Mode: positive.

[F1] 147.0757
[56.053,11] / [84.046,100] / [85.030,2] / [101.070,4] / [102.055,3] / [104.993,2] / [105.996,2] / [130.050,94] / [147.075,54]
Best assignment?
Glutamine, C5H10N2O3, [M+H]+, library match (level 2). SMILES NC(=O)CCC(N)C(=O)O. RT 22 s.
Peak formulas, by exact mass: 101.070: C4H9N2O+ | 102.055: C4H8NO2+ | 130.050: C5H8NO3+ | 147.075: precursor

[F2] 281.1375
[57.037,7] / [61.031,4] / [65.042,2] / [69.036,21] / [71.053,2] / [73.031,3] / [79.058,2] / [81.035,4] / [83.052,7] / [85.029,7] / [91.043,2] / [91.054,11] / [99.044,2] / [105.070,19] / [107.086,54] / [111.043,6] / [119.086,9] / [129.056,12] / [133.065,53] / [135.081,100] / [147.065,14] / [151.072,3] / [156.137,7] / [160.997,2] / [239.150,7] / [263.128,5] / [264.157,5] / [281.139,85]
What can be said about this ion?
Ion formula C15H21O5+; adduct and structure open. RT 42 s.
Peak formulas, by exact mass: 85.029: C4H5O2+ | 91.054: C7H7+ | 105.070: C8H9+ | 107.086: C8H11+ | 119.086: C9H11+ | 133.065: C9H9O+ | 135.081: C9H11O+ | 147.065: C6H11O4+ | 263.128: C15H19O4+ | 281.139: precursor

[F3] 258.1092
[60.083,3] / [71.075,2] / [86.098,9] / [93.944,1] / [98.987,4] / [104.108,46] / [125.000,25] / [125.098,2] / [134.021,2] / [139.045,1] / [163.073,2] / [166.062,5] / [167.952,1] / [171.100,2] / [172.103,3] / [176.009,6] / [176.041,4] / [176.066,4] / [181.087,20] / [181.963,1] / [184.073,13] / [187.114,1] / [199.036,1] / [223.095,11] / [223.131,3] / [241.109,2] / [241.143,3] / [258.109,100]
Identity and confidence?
[M+H]+ of C8H20NO6P. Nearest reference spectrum Glycero-3-phosphocholine, C[N+](C)(C)CCOP(=O)([O-])OCC(O)CO; the fit is partial, so an isomer is as likely. RT 23 s.
Peak formulas, by exact mass: 104.108: C5H14NO+ | 125.000: C2H6O4P+ | 166.062: C5H13NO3P+ | 184.073: C5H15NO4P+ | 258.109: precursor

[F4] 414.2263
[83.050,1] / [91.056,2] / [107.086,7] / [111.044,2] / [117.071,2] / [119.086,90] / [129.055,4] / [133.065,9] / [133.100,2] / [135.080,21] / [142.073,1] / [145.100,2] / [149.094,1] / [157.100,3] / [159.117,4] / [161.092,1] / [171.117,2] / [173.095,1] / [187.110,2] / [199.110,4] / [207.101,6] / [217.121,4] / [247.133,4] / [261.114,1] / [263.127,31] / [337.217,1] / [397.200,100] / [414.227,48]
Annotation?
Ion formula C24H32NO5+; adduct and structure open. RT 50 s.
Peak formulas, by exact mass: 107.086: C8H11+ | 119.086: C9H11+ | 133.065: C9H9O+ | 135.080: C9H11O+ | 207.101: C12H15O3+ | 263.127: C15H19O4+ | 397.200: C24H29O5+ | 414.227: precursor

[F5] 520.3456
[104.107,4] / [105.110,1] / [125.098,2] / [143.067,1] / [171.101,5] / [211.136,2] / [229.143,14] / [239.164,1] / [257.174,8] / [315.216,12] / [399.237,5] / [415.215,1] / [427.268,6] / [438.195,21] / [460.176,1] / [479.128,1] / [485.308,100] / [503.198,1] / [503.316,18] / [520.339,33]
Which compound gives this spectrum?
Ion C26H50NO9+, likely [M+NH4]+ of C26H46O9; structure open. Likely class: Hydroxy acids and derivatives. RT 33 s.
Peak formulas, by exact mass: 171.101: C9H15O3+ | 229.143: C12H21O4+ | 257.174: C14H25O4+ | 315.216: C17H31O5+ | 427.268: C23H39O7+ | 485.308: C26H45O8+
Possible structures for C26H46O9 [M+NH4]+ (probability): O=C(O)CCCCCCCC(=O)OCCCCCOC(=O)CCCCCCCC(=O)OCCCO (in silico) 15% | not listed 85%

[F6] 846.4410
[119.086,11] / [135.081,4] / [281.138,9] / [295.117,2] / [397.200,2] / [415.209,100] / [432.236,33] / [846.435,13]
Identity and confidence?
Unassigned. RT 44 s.

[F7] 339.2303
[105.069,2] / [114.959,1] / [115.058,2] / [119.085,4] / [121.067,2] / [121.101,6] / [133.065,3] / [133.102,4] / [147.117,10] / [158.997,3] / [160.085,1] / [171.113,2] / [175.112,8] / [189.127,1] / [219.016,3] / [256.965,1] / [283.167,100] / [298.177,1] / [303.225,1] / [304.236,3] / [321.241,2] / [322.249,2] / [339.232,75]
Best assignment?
Ion formula C23H31O2+; adduct and structure open. RT 50 s.
Peak formulas, by exact mass: 119.085: C9H11+ | 121.101: C9H13+ | 147.117: C11H15+ | 175.112: C12H15O+ | 283.167: C19H23O2+ | 339.232: precursor

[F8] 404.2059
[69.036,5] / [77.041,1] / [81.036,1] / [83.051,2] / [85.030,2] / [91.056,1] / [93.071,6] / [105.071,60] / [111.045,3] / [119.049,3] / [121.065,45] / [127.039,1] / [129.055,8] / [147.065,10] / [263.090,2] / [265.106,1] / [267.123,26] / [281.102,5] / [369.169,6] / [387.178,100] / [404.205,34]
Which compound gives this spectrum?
Ion C22H30NO6+, likely [M+NH4]+ of C22H26O6; structure open. RT 30 s.
Peak formulas, by exact mass: 121.065: C8H9O+ | 129.055: C6H9O3+ | 147.065: C6H11O4+ | 267.123: C14H19O5+ | 281.102: C14H17O6+ | 369.169: C22H25O5+ | 387.178: C22H27O6+ | 404.205: precursor
Possible structures for C22H26O6 [M+NH4]+ (probability): Cc1ccc(C2OC3COC(c4ccc(C)cc4)OC3C(C(O)CO)O2)cc1 47% | Cc1cccc(C2OC3COC(c4cccc(C)c4)OC3C(C(O)CO)O2)c1 6% | Cc1ccccc1C1OC2COC(c3ccccc3C)OC2C(C(O)CO)O1 5% | Cc1ccc(C2OCC(C3OC(c4ccc(C)cc4)OC3C(O)CO)O2)cc1 4% | not listed 38%

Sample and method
Source: Homo sapiens
Study design: Postmortem serum from infants who died of Sudden Infant Death Syndrome was compared with control infants by lipidomics. Pooled plasma, experiment pool and lipid standard runs serve as quality and reference samples.
This injection: clinical group: Sudden Infant Death Syndrome; material: postmortem serum; method: positive mode
Title: Metabolomics Workbench ST000673 - GNPS - Lipidomics in (SIDS) Sudden Infant Death Syndrome
Accession: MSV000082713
